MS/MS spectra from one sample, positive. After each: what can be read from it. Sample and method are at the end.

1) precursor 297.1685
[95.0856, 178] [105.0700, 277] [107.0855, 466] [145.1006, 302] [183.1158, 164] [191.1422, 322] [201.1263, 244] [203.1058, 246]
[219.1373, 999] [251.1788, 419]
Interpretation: Ion C16H25O5+, likely [M+H]+ of C16H24O5; structure open. Retention time: 8.8 min.
Fragment ions: 95.0856 = C7H11+ | 105.0700 = C8H9+ | 107.0855 = C8H11+ | 145.1006 = C11H13+ | 183.1158 = C14H15+ | 191.1422 = C13H19O+ | 201.1263 = C14H17O+ | 203.1058 = C13H15O2+ | 219.1373 = C14H19O2+

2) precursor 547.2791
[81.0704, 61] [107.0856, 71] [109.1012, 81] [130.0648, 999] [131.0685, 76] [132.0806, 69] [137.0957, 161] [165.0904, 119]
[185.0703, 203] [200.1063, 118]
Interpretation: Composition C32H39N2O6+; not identified further. Retention time: 8.8 min.
Fragment ions: 81.0704 = C6H9+ | 107.0856 = C8H11+ | 109.1012 = C8H13+ | 130.0648 = C9H8N+ | 132.0806 = C9H10N+ | 137.0957 = C9H13O+ | 165.0904 = C10H13O2+ | 185.0703 = C11H9N2O+ | 200.1063 = C13H14NO+

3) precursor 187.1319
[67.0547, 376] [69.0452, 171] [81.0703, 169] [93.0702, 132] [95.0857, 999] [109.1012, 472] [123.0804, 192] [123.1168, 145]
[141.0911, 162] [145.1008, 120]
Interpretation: Composition C10H19O3+; not identified further. Retention time: 8.8 min.
Fragment ions: 67.0547 = C5H7+ | 81.0703 = C6H9+ | 93.0702 = C7H9+ | 95.0857 = C7H11+ | 109.1012 = C8H13+ | 123.0804 = C8H11O+ | 123.1168 = C9H15+ | 141.0911 = C8H13O2+

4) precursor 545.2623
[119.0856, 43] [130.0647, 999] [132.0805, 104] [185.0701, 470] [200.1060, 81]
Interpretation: Composition C32H37N2O6+; not identified further. Retention time: 8.9 min.
Fragment ions: 119.0856 = C9H11+ | 130.0647 = C9H8N+ | 132.0805 = C9H10N+ | 185.0701 = C11H9N2O+ | 200.1060 = C13H14NO+

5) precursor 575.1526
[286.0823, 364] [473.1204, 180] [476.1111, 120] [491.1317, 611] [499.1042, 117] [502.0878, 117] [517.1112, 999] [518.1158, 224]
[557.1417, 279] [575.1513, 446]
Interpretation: Ion C31H27O11+, likely [M+H]+ of C31H26O11; structure open. Retention time: 8.8 min.
Fragment ions: 286.0823 = C16H14O5+• | 473.1204 = C27H21O8+ | 476.1111 = C26H20O9+• | 491.1317 = C27H23O9+ | 502.0878 = C27H18O10+• | 517.1112 = C28H21O10+ | 557.1417 = C31H25O10+ | 575.1513 = C31H27O11+ (precursor)
Possible structures for C31H26O11 [M+H]+ (probability): 0.06 COc1cc(OC)c2c(O)c3c(c(-c4c(O)cc5cc(O)c6c(=O)cc(C)oc6c5c4OC)c2c1)OC(C)(O)CC3=O | 0.05 Aurasperone F, COc1cc(OC)c2c(O)c3c(=O)cc(C)oc3c(-c3c(O)cc4cc5c(c(O)c4c3OC)C(=O)CC(C)(O)O5)c2c1 | 0.89 other

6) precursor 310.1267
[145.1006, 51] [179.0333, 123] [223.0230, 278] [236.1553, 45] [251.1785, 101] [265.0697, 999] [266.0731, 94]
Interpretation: Ion C15H20NO6+, likely [M+NH4]+ of C15H16O6; structure open. Retention time: 8.8 min.
Fragment ions: 145.1006 = C11H13+ | 179.0333 = C9H7O4+ | 223.0230 = C10H7O6+ | 265.0697 = C13H13O6+

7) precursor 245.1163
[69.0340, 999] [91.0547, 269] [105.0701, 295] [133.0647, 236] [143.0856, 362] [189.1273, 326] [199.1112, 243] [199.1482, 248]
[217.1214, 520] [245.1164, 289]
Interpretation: Composition C15H17O3+; not identified further. Retention time: 8.9 min.
Fragment ions: 69.0340 = C4H5O+ | 91.0547 = C7H7+ | 105.0701 = C8H9+ | 133.0647 = C9H9O+ | 143.0856 = C11H11+ | 189.1273 = C13H17O+ | 199.1112 = C14H15O+ | 217.1214 = C14H17O2+ | 245.1164 = C15H17O3+ (precursor)

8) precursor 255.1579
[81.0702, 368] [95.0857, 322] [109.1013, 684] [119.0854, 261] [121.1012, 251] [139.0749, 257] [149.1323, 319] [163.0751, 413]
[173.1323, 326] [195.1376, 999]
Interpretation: Composition C14H23O4+; not identified further. Retention time: 8.8 min.
Fragment ions: 81.0702 = C6H9+ | 95.0857 = C7H11+ | 109.1013 = C8H13+ | 119.0854 = C9H11+ | 121.1012 = C9H13+ | 139.0749 = C8H11O2+ | 149.1323 = C11H17+ | 173.1323 = C13H17+ | 195.1376 = C12H19O2+

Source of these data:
Organisms in the study include: Bacteria, Fungi
Acquired on: Q Exactive Plus
Preparation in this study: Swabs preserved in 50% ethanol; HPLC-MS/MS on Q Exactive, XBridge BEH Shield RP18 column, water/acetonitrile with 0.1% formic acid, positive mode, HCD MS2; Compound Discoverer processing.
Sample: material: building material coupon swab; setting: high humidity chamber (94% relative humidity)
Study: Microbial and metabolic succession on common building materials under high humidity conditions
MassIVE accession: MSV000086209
